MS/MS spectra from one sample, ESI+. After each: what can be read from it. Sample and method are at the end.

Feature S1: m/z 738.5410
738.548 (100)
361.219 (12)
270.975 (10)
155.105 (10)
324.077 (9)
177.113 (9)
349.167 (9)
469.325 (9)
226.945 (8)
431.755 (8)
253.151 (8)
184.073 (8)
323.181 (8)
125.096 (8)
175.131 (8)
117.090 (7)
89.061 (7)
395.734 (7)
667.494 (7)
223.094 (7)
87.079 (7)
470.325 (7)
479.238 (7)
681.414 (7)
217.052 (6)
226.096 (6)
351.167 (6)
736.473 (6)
Peaks explained: 323.181 C25H23+, 184.073 C5H15NO4P+. Lipid: PC O-34:5 (C42H76NO7P, [M+H]+). tR 617 s.

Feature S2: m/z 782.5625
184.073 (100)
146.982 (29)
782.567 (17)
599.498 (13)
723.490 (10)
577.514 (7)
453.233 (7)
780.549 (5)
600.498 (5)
Fragments: 723.490 C39H73NaO8P+, 146.982 C2H5NaO4P+. Composition C42H82NNaO8P+; not identified further. Class: Glycerophospholipids. Confidence 0.97. tR 505 s.

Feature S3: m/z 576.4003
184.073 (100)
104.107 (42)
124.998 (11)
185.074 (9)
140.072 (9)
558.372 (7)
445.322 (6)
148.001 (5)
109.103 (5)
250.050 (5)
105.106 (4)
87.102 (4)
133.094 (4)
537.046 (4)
Fragment formulas: 184.073 C5H15NO4P+, 104.107 C5H14NO+. [M+H]+ of LPC 22:2, C30H58NO7P (rule-based lipid annotation). Double-bond position and branching are not determined. tR 453 s.

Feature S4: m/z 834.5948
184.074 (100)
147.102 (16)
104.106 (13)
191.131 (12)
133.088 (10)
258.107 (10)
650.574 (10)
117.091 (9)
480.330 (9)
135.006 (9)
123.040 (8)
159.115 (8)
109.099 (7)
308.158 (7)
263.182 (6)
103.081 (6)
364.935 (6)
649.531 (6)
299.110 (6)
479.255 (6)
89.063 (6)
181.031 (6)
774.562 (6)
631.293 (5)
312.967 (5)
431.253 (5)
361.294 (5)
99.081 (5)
Assigned ions: 184.074 C5H15NO4P+, 147.102 C7H15O3+. PC 40:6, C48H84NO8P, [M+H]+; phosphatidylcholine by its class-specific fragments. tR 552 s.

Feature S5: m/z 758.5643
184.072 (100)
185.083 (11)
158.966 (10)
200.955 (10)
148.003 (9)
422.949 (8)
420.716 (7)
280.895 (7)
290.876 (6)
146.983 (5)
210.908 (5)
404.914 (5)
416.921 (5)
Likely formula C42H80NO8P ([M+H]+, ion C42H81NO8P+). Class: Glycerophospholipids. Confidence 1.00. tR 802 s.

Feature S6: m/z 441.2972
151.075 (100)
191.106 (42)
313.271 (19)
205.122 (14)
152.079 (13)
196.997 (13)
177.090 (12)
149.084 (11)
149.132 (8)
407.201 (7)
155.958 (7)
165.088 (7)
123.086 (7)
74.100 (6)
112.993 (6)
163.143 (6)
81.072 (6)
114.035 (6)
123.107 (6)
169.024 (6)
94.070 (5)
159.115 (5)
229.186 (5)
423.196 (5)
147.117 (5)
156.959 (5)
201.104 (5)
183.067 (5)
Composition C28H41O4+; not identified further. Confidence 0.91. tR 484 s.

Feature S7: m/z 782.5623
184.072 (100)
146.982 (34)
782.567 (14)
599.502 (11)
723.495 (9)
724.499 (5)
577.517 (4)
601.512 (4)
Composition C42H82NNaO8P+; not identified further. Class: Glycerophospholipids. Confidence 0.97. tR 536 s.

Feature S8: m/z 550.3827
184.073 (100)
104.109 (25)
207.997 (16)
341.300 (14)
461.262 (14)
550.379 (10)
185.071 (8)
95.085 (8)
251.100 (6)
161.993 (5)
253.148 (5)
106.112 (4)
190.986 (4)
Peaks explained: 184.073 C5H15NO4P+, 95.085 C7H11+. [M+H]+ of LPC 20:1, C28H56NO7P. Confidence 0.92. tR 450 s.

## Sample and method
Organism: Mus musculus
Instrument: maXis 4G
Preparation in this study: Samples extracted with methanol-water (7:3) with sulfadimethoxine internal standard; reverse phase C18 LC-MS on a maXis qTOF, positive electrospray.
Extract: methanol-water (7:3)
Treatment: vehicle
Material: caecum
Title: Bile acids gavage experiment
